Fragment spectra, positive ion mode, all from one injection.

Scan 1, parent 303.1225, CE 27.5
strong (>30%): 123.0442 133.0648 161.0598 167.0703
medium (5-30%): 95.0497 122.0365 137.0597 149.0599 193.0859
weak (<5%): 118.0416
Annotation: C17H19O5+; most likely C17H18O5 as [M+H]+. No structure assigned. Estimated probability 0.97.
Peak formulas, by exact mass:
  193.0859 = C11H13O3+
  167.0703 = C9H11O3+
  161.0598 = C10H9O2+
  149.0599 = C9H9O2+
  137.0597 = C8H9O2+
  133.0648 = C9H9O+
  123.0442 = C7H7O2+
  95.0497 = C6H7O+
Possible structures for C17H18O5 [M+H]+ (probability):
  35% COc1ccc(C2COc3cc(O)ccc3C2)c(OC)c1O
  14% 3-(2-Hydroxy-3,4-dimethoxyphenyl)-7-chromanol, COc1ccc(C2COc3cc(O)ccc3C2)c(O)c1OC
  7% Sphaerosin, COc1c(O)ccc(C2COc3cc(O)ccc3C2)c1OC
  5% COc1cc(C2COc3cc(O)ccc3C2)cc(O)c1OC
  3% COc1cc(OC)c(C2COc3cc(O)ccc3C2)cc1O (in silico)
  36% something else

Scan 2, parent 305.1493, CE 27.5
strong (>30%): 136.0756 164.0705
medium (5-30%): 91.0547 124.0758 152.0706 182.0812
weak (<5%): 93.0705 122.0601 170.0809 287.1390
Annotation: Ion formula C16H21N2O4+; adduct and structure open. Class: Pyridines and derivatives. Estimated probability 1.00.
Peak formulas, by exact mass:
  287.1390 = C16H19N2O3+ (loss of H2O)
  182.0812 = C9H12NO3+
  164.0705 = C9H10NO2+
  152.0706 = C8H10NO2+
  136.0756 = C8H10NO+
  124.0758 = C7H10NO+
  91.0547 = C7H7+

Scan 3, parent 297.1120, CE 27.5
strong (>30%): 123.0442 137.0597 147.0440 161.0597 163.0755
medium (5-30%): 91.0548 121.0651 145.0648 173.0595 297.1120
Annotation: Ion formula C18H17O4+; adduct and structure open. Estimated probability 0.98.
Peak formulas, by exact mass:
  297.1120 = precursor
  173.0595 = C11H9O2+
  163.0755 = C10H11O2+
  161.0597 = C10H9O2+
  147.0440 = C9H7O2+
  145.0648 = C10H9O+
  137.0597 = C8H9O2+
  123.0442 = C7H7O2+
  121.0651 = C8H9O+
  91.0548 = C7H7+

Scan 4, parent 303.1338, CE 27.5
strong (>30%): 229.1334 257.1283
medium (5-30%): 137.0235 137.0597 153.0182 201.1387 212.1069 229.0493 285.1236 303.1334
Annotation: C16H19N2O4+; most likely C16H18N2O4 as [M+H]+. No structure assigned. Estimated probability 0.84.
Peak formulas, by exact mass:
  303.1334 = precursor
  285.1236 = C16H17N2O3+ (loss of H2O)
  257.1283 = C15H17N2O2+ (loss of CH2O2)
  229.1334 = C14H17N2O+ (loss of C2H2O3)
  229.0493 = C13H9O4+ (loss of C3H10N2)
  212.1069 = C14H14NO+ (loss of C2H5NO3)
  201.1387 = C13H17N2+
  153.0182 = C7H5O4+
  137.0597 = C8H9O2+
  137.0235 = C7H5O3+
Possible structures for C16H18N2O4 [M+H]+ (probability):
  10% C=CC1=C(C)C(=CC2=C(C)C(CCC(=O)O)C(=O)N2)NC1=O
  7% CCC1=C(C)C(=O)NC1=CC1=NC(=O)C(CCC(=O)O)=C1C (in silico)
  83% something else

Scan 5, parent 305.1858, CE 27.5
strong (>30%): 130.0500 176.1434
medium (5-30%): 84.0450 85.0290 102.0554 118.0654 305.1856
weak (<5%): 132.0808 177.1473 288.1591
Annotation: C17H25N2O3+; most likely C17H24N2O3 as [M+H]+. No structure assigned. Class: Carboxylic acids and derivatives. Estimated probability 0.86.
Peak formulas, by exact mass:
  305.1856 = precursor
  288.1591 = C17H22NO3+ (loss of NH3)
  176.1434 = C12H18N+
  130.0500 = C5H8NO3+
  118.0654 = C8H8N+
  102.0554 = C4H8NO2+
  85.0290 = C4H5O2+
  84.0450 = C4H6NO+
Possible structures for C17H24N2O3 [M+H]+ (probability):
  13% NC(CCC(=O)Nc1ccc(C2CCCCC2)cc1)C(=O)O (in silico)
  87% something else

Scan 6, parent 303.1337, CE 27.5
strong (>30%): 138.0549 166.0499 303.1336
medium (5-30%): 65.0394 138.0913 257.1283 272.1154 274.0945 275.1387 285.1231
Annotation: C16H19N2O4+; most likely C16H18N2O4 as [M+H]+. No structure assigned. Estimated probability 0.84.
Peak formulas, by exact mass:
  303.1336 = precursor
  285.1231 = C16H17N2O3+ (loss of H2O)
  275.1387 = C15H19N2O3+ (loss of CO)
  274.0945 = C14H14N2O4+•
  272.1154 = C15H16N2O3+•
  257.1283 = C15H17N2O2+ (loss of CH2O2)
  166.0499 = C8H8NO3+
  138.0913 = C8H12NO+
  138.0549 = C7H8NO2+
  65.0394 = C5H5+

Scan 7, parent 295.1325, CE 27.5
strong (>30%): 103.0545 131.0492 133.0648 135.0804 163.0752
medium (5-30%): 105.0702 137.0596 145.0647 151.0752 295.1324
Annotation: Ion formula C19H19O3+; adduct and structure open. Estimated probability 0.99.
Peak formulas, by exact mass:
  295.1324 = precursor
  163.0752 = C10H11O2+
  151.0752 = C9H11O2+
  145.0647 = C10H9O+
  137.0596 = C8H9O2+
  135.0804 = C9H11O+
  133.0648 = C9H9O+
  131.0492 = C9H7O+
  105.0702 = C8H9+
  103.0545 = C8H7+

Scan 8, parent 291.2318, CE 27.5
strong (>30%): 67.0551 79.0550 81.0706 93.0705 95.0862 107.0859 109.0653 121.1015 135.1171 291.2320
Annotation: Ion formula C19H31O2+; adduct and structure open. Class: Fatty Acyls. Estimated probability 1.00.
Peak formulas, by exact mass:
  291.2320 = precursor
  135.1171 = C10H15+
  121.1015 = C9H13+
  109.0653 = C7H9O+
  107.0859 = C8H11+
  95.0862 = C7H11+
  93.0705 = C7H9+
  81.0706 = C6H9+
  79.0550 = C6H7+
  67.0551 = C5H7+

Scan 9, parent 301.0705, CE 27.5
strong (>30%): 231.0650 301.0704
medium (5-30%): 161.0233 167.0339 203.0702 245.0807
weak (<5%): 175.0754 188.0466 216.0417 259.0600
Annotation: Ion formula C16H13O6+; adduct and structure open. Estimated probability 1.00.
Peak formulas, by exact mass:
  301.0704 = precursor
  259.0600 = C14H11O5+ (loss of C2H2O)
  245.0807 = C14H13O4+ (loss of C2O2)
  231.0650 = C13H11O4+ (loss of C3H2O2)
  216.0417 = C12H8O4+•
  203.0702 = C12H11O3+ (loss of C4H2O3)
  167.0339 = C8H7O4+
  161.0233 = C9H5O3+

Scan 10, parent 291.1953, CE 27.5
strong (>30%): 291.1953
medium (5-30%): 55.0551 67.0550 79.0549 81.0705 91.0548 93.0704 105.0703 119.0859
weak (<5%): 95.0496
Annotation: Ion formula C18H27O3+; adduct and structure open. Estimated probability 1.00.
Peak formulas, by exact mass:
  291.1953 = precursor
  119.0859 = C9H11+
  105.0703 = C8H9+
  95.0496 = C6H7O+
  93.0704 = C7H9+
  91.0548 = C7H7+
  81.0705 = C6H9+
  79.0549 = C6H7+
  67.0550 = C5H7+
  55.0551 = C4H7+

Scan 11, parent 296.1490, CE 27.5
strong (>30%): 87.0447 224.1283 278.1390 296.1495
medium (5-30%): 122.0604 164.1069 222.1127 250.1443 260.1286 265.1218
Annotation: Ion formula C15H22NO5+; adduct and structure open. Estimated probability 0.99.
Peak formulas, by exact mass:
  296.1495 = precursor
  278.1390 = C15H20NO4+ (loss of H2O)
  260.1286 = C15H18NO3+ (loss of 2 H2O)
  250.1443 = C14H20NO3+ (loss of CH2O2)
  224.1283 = C12H18NO3+ (loss of C3H4O2)
  222.1127 = C12H16NO3+ (loss of C3H6O2)
  164.1069 = C10H14NO+
  122.0604 = C7H8NO+
  87.0447 = C4H7O2+

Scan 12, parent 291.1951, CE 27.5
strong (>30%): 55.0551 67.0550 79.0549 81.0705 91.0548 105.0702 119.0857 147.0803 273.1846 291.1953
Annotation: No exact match. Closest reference: FA 18:4;O ([M+H]+ 293.2111), shifted by -2.0157 (-H2). 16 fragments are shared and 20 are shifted. Formula C18H26O3, [M+H]+. Reads as two fewer hydrogens (one more ring or double bond). Treat the relationship as a lead only.
Peak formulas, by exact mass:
  291.1953 = precursor
  273.1846 = C18H25O2+ (loss of H2O)
  147.0803 = C10H11O+
  119.0857 = C9H11+
  105.0702 = C8H9+
  91.0548 = C7H7+
  81.0705 = C6H9+
  79.0549 = C6H7+
  67.0550 = C5H7+
  55.0551 = C4H7+

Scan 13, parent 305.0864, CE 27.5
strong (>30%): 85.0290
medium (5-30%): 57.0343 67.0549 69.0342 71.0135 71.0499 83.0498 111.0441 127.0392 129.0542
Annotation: Ion formula C12H17O9+; adduct and structure open. Estimated probability 0.99.
Peak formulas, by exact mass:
  129.0542 = C6H9O3+
  127.0392 = C6H7O3+
  111.0441 = C6H7O2+
  85.0290 = C4H5O2+
  83.0498 = C5H7O+
  71.0499 = C4H7O+
  71.0135 = C3H3O2+
  69.0342 = C4H5O+
  67.0549 = C5H7+
  57.0343 = C3H5O+

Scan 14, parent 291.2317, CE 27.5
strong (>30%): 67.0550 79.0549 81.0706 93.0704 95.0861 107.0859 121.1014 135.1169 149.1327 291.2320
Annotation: Ion formula C19H31O2+; adduct and structure open. Class: Fatty Acyls. Estimated probability 1.00.
Peak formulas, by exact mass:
  291.2320 = precursor
  149.1327 = C11H17+
  135.1169 = C10H15+
  121.1014 = C9H13+
  107.0859 = C8H11+
  95.0861 = C7H11+
  93.0704 = C7H9+
  81.0706 = C6H9+
  79.0549 = C6H7+
  67.0550 = C5H7+

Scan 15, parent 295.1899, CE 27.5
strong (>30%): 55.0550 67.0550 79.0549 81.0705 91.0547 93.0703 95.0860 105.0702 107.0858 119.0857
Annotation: Ion formula C17H27O4+; adduct and structure open. Estimated probability 1.00.
Peak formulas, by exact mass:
  119.0857 = C9H11+
  107.0858 = C8H11+
  105.0702 = C8H9+
  95.0860 = C7H11+
  93.0703 = C7H9+
  91.0547 = C7H7+
  81.0705 = C6H9+
  79.0549 = C6H7+
  67.0550 = C5H7+
  55.0550 = C4H7+

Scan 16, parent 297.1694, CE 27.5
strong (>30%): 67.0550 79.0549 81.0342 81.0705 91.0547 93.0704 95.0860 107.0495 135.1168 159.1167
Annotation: Ion formula C16H25O5+; adduct and structure open. Estimated probability 0.94.
Peak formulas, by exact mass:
  159.1167 = C12H15+
  135.1168 = C10H15+
  107.0495 = C7H7O+
  95.0860 = C7H11+
  93.0704 = C7H9+
  91.0547 = C7H7+
  81.0705 = C6H9+
  81.0342 = C5H5O+
  79.0549 = C6H7+
  67.0550 = C5H7+

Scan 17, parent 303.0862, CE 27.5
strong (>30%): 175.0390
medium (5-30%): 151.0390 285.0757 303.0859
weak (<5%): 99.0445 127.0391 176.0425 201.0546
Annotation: C16H15O6+; most likely C16H14O6 as [M+H]+. No structure assigned. Estimated probability 0.95.
Peak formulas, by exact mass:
  303.0859 = precursor
  285.0757 = C16H13O5+ (loss of H2O)
  201.0546 = C12H9O3+
  175.0390 = C10H7O3+
  151.0390 = C8H7O3+
Possible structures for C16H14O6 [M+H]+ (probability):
  43% O=C1C=C2OCC3c4cc5c(cc4OC3C2(O)CC1)OCO5
  57% something else

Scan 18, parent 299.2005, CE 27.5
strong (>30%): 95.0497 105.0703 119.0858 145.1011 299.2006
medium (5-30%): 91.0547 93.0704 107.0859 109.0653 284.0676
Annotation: Ion formula C20H27O2+; adduct and structure open. Estimated probability 1.00.
Peak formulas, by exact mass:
  299.2006 = precursor
  145.1011 = C11H13+
  119.0858 = C9H11+
  109.0653 = C7H9O+
  107.0859 = C8H11+
  105.0703 = C8H9+
  95.0497 = C6H7O+
  93.0704 = C7H9+
  91.0547 = C7H7+

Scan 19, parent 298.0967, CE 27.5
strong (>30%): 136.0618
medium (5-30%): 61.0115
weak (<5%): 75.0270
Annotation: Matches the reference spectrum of 5'-methylthioadenosine. Formula C11H15N5O3S, ion [M+H]+, structure CSCC1OC(n2cnc3c(N)ncnc32)C(O)C1O.
Peak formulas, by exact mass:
  136.0618 = C5H6N5+ protonated adenine
  75.0270 = C3H7S+
  61.0115 = C2H5S+

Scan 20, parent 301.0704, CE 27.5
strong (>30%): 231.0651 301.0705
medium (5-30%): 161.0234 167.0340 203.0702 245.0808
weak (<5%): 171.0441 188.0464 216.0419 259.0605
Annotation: Ion formula C16H13O6+; adduct and structure open. Estimated probability 1.00.
Peak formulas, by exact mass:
  301.0705 = precursor
  259.0605 = C14H11O5+ (loss of C2H2O)
  245.0808 = C14H13O4+ (loss of C2O2)
  231.0651 = C13H11O4+ (loss of C3H2O2)
  216.0419 = C12H8O4+•
  203.0702 = C12H11O3+ (loss of C4H2O3)
  188.0464 = C11H8O3+•
  171.0441 = C11H7O2+
  167.0340 = C8H7O4+
  161.0234 = C9H5O3+

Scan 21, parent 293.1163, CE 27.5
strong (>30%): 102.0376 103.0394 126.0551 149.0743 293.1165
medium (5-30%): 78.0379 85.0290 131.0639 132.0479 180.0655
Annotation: Ion formula C11H21N2O5S+; adduct and structure open. Estimated probability 0.91.
Peak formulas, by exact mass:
  293.1165 = precursor
  180.0655 = C9H10NO3+
  149.0743 = C5H13N2OS+
  132.0479 = C5H10NOS+
  131.0639 = C5H11N2S+
  126.0551 = C6H8NO2+
  103.0394 = C4H7O3+
  102.0376 = C4H8NS+
  85.0290 = C4H5O2+
  78.0379 = C2H8NS+

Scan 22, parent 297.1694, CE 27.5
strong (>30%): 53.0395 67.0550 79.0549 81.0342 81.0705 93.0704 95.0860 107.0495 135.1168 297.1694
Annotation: Ion formula C16H25O5+; adduct and structure open. Estimated probability 0.98.
Peak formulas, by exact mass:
  297.1694 = precursor
  135.1168 = C10H15+
  107.0495 = C7H7O+
  95.0860 = C7H11+
  93.0704 = C7H9+
  81.0705 = C6H9+
  81.0342 = C5H5O+
  79.0549 = C6H7+
  67.0550 = C5H7+
  53.0395 = C4H5+

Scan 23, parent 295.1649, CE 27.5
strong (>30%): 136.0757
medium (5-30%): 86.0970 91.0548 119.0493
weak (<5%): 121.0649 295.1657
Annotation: H-Tyr-Leu-OH, CC(C)CC(NC(=O)C(N)Cc1ccc(O)cc1)C(=O)O or a close isomer (C15H22N2O4, [M+H]+). Class: Carboxylic acids and derivatives. Estimated probability 0.95.
Peak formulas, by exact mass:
  295.1657 = precursor
  136.0757 = C8H10NO+
  119.0493 = C8H7O+
  91.0548 = C7H7+
  86.0970 = C5H12N+
Possible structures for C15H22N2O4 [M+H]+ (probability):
  40% H-Tyr-Leu-OH, CC(C)CC(NC(=O)C(N)Cc1ccc(O)cc1)C(=O)O
  9% H-Tyr-Ile-OH, CCC(C)C(NC(=O)C(N)Cc1ccc(O)cc1)C(=O)O
  51% something else

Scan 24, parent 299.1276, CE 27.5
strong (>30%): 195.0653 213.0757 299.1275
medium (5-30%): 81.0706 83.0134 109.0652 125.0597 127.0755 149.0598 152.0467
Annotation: C18H19O4+; most likely C18H18O4 as [M+H]+. No structure assigned. Estimated probability 0.95.
Peak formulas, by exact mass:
  299.1275 = precursor
  195.0653 = C10H11O4+
  149.0598 = C9H9O2+
  127.0755 = C7H11O2+
  125.0597 = C7H9O2+
  109.0652 = C7H9O+
  83.0134 = C4H3O2+
  81.0706 = C6H9+
Possible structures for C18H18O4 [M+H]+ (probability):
  24% CC1=C(O)C(C)(C)C2=C(C(=O)CC(c3ccccc3)O2)C1=O
  10% CC1=C(O)C(C)(C)C(=O)C2=C1OC(c1ccccc1)CC2=O
  7% CC1C(=O)C(C(=O)C=Cc2ccccc2)C(=O)C(C)(C)C1=O
  59% something else

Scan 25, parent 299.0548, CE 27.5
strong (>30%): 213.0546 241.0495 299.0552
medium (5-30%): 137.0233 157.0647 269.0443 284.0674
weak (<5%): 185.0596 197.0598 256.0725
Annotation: C16H11O6+; most likely C16H10O6 as [M+H]+. No structure assigned. Estimated probability 0.98.
Peak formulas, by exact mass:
  299.0552 = precursor
  269.0443 = C15H9O5+ (loss of CH2O)
  241.0495 = C14H9O4+ (loss of C2H2O2)
  213.0546 = C13H9O3+ (loss of C3H2O3)
  197.0598 = C13H9O2+
  185.0596 = C12H9O2+
  137.0233 = C7H5O3+

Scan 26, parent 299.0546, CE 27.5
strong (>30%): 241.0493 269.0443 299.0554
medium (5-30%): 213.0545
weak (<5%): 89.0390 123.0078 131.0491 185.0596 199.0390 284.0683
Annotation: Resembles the [M+H]+ spectrum of Pseudobaptigenin (O=c1c(-c2ccc3c(c2)OCO3)coc2cc(O)ccc12, m/z 283.0601); the precursor differs by +O. 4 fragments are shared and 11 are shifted. That gives C16H10O6 ([M+H]+). Reads as an extra oxygen (hydroxylated or oxidized form). The formula is firmer than the structure.
Peak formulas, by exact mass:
  299.0554 = precursor
  269.0443 = C15H9O5+ (loss of CH2O)
  241.0493 = C14H9O4+ (loss of C2H2O2)
  213.0545 = C13H9O3+ (loss of C3H2O3)
  199.0390 = C12H7O3+
  185.0596 = C12H9O2+
  131.0491 = C9H7O+
  89.0390 = C7H5+

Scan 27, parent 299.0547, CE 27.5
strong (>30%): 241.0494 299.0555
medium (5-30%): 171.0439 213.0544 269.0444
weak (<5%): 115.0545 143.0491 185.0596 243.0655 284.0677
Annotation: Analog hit: Pseudobaptigenin | O=c1c(-c2ccc3c(c2)OCO3)coc2cc(O)ccc12 | [M+H]+ | delta +15.9949 | +O. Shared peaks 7, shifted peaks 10. Likely C16H10O6, observed as [M+H]+. Treat the relationship as a lead only.
Peak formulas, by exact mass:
  299.0555 = precursor
  269.0444 = C15H9O5+ (loss of CH2O)
  243.0655 = C14H11O4+ (loss of C2O2)
  241.0494 = C14H9O4+ (loss of C2H2O2)
  213.0544 = C13H9O3+ (loss of C3H2O3)
  185.0596 = C12H9O2+
  171.0439 = C11H7O2+
  143.0491 = C10H7O+
  115.0545 = C9H7+

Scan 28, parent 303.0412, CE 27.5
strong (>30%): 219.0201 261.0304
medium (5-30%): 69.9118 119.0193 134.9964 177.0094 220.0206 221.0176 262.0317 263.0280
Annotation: Unassigned.

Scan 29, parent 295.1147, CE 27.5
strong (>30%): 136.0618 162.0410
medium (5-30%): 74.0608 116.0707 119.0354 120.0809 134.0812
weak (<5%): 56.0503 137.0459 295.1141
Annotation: C11H15N6O4+; most likely C11H14N6O4 as [M+H]+. No structure assigned. Estimated probability 0.98.
Peak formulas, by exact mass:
  295.1141 = precursor
  162.0410 = C6H4N5O+
  137.0459 = C5H5N4O+
  136.0618 = C5H6N5+
  134.0812 = C5H12NO3+
  120.0809 = C8H10N+
  119.0354 = C5H3N4+
  116.0707 = C5H10NO2+
  74.0608 = C3H8NO+
Possible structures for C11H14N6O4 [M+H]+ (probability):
  21% COC(=O)C(NC(=O)Nc1ncnc2nc[nH]c12)C(C)O (in silico)
  79% something else

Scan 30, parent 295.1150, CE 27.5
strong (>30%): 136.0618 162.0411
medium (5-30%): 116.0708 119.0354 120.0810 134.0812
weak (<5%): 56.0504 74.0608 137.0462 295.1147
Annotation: C11H15N6O4+; most likely C11H14N6O4 as [M+H]+. No structure assigned. Estimated probability 0.97.
Peak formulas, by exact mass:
  295.1147 = precursor
  162.0411 = C6H4N5O+
  137.0462 = C5H5N4O+
  136.0618 = C5H6N5+
  134.0812 = C5H12NO3+
  120.0810 = C8H10N+
  119.0354 = C5H3N4+
  116.0708 = C5H10NO2+
  74.0608 = C3H8NO+
Possible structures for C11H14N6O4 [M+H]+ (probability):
  21% COC(=O)C(NC(=O)Nc1ncnc2nc[nH]c12)C(C)O (in silico)
  79% something else

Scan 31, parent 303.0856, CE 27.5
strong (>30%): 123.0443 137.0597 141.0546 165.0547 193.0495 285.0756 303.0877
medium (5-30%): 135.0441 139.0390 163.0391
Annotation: C16H15O6+; most likely C16H14O6 as [M+H]+. No structure assigned. Estimated probability 0.99.
Peak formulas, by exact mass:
  303.0877 = precursor
  285.0756 = C16H13O5+ (loss of H2O)
  193.0495 = C10H9O4+
  165.0547 = C9H9O3+
  163.0391 = C9H7O3+
  141.0546 = C7H9O3+
  139.0390 = C7H7O3+
  137.0597 = C8H9O2+
  135.0441 = C8H7O2+
  123.0443 = C7H7O2+
Possible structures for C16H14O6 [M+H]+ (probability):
  18% COc1cc(O)c2c(c1)OCC(c1ccc(O)cc1O)C2=O
  82% something else

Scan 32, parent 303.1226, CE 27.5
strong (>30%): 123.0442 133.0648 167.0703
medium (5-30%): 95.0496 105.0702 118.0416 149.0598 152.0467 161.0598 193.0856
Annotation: C17H19O5+; most likely C17H18O5 as [M+H]+. No structure assigned. Class: Isoflavonoids. Estimated probability 0.97.
Peak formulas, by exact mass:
  193.0856 = C11H13O3+
  167.0703 = C9H11O3+
  161.0598 = C10H9O2+
  149.0598 = C9H9O2+
  133.0648 = C9H9O+
  123.0442 = C7H7O2+
  105.0702 = C8H9+
  95.0496 = C6H7O+
Possible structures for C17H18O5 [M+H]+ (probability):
  35% COc1ccc(C2COc3cc(O)ccc3C2)c(OC)c1O
  14% 3-(2-Hydroxy-3,4-dimethoxyphenyl)-7-chromanol, COc1ccc(C2COc3cc(O)ccc3C2)c(O)c1OC
  7% Sphaerosin, COc1c(O)ccc(C2COc3cc(O)ccc3C2)c1OC
  5% COc1cc(C2COc3cc(O)ccc3C2)cc(O)c1OC
  3% COc1cc(OC)c(C2COc3cc(O)ccc3C2)cc1O (in silico)
  36% something else

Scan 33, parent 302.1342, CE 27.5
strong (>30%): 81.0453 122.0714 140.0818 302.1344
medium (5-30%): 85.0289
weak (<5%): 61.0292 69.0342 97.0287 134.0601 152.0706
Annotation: C12H20N3O6+; most likely C12H19N3O6 as [M+H]+. No structure assigned. Estimated probability 0.96.
Peak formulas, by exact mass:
  302.1344 = precursor
  152.0706 = C8H10NO2+
  140.0818 = C6H10N3O+
  122.0714 = C6H8N3+
  85.0289 = C4H5O2+
  81.0453 = C4H5N2+
  69.0342 = C4H5O+
Possible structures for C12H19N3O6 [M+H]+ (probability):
  16% Cc1ncc(COC2OC(CO)C(O)C(O)C2O)c(N)n1 (in silico)
  84% something else

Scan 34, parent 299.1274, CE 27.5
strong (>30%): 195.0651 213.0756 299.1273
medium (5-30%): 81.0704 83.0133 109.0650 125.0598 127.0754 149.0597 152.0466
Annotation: C18H19O4+; most likely C18H18O4 as [M+H]+. No structure assigned. Estimated probability 0.95.
Peak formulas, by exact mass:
  299.1273 = precursor
  195.0651 = C10H11O4+
  149.0597 = C9H9O2+
  127.0754 = C7H11O2+
  125.0598 = C7H9O2+
  109.0650 = C7H9O+
  83.0133 = C4H3O2+
  81.0704 = C6H9+
Possible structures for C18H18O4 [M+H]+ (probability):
  24% CC1=C(O)C(C)(C)C2=C(C(=O)CC(c3ccccc3)O2)C1=O
  10% CC1=C(O)C(C)(C)C(=O)C2=C1OC(c1ccccc1)CC2=O
  7% CC1C(=O)C(C(=O)C=Cc2ccccc2)C(=O)C(C)(C)C1=O
  59% something else

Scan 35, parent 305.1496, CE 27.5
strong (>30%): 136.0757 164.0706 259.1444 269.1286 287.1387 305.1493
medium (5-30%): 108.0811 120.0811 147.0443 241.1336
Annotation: C16H21N2O4+; most likely C16H20N2O4 as [M+H]+. No structure assigned. Estimated probability 0.85.
Peak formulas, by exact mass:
  305.1493 = precursor
  287.1387 = C16H19N2O3+ (loss of H2O)
  269.1286 = C16H17N2O2+ (loss of 2 H2O)
  259.1444 = C15H19N2O2+ (loss of CH2O2)
  241.1336 = C15H17N2O+ (loss of CH2O2 + H2O)
  164.0706 = C9H10NO2+
  147.0443 = C9H7O2+
  136.0757 = C8H10NO+
  120.0811 = C8H10N+
  108.0811 = C7H10N+

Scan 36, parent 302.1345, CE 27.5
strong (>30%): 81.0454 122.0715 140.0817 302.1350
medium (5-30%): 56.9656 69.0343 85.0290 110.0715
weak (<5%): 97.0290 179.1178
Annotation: C12H20N3O6+; most likely C12H19N3O6 as [M+H]+. No structure assigned. Class: Organooxygen compounds. Estimated probability 0.94.
Peak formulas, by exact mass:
  302.1350 = precursor
  179.1178 = C10H15N2O+
  140.0817 = C6H10N3O+
  122.0715 = C6H8N3+
  110.0715 = C5H8N3+
  85.0290 = C4H5O2+
  81.0454 = C4H5N2+
  69.0343 = C4H5O+
Possible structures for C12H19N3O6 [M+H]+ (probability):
  16% Cc1ncc(COC2OC(CO)C(O)C(O)C2O)c(N)n1 (in silico)
  84% something else

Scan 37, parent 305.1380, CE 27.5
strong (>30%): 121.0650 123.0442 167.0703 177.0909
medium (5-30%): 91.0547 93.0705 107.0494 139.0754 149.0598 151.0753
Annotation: C17H21O5+; most likely C17H20O5 as [M+H]+. No structure assigned. Estimated probability 0.78.
Peak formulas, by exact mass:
  177.0909 = C11H13O2+
  167.0703 = C9H11O3+
  151.0753 = C9H11O2+
  149.0598 = C9H9O2+
  139.0754 = C8H11O2+
  123.0442 = C7H7O2+
  121.0650 = C8H9O+
  107.0494 = C7H7O+
  93.0705 = C7H9+
  91.0547 = C7H7+

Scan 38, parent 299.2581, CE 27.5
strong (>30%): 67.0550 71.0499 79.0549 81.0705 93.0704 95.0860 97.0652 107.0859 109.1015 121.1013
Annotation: Ion formula C18H35O3+; adduct and structure open. Estimated probability 1.00.
Peak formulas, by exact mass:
  121.1013 = C9H13+
  109.1015 = C8H13+
  107.0859 = C8H11+
  97.0652 = C6H9O+
  95.0860 = C7H11+
  93.0704 = C7H9+
  81.0705 = C6H9+
  79.0549 = C6H7+
  71.0499 = C4H7O+
  67.0550 = C5H7+

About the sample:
Organism listed for the study: Sesbania cannabina
MS platform: Q Exactive
Data set: Reference metabolome of Sesbania cannabina, several tissues, redundant spectra removed
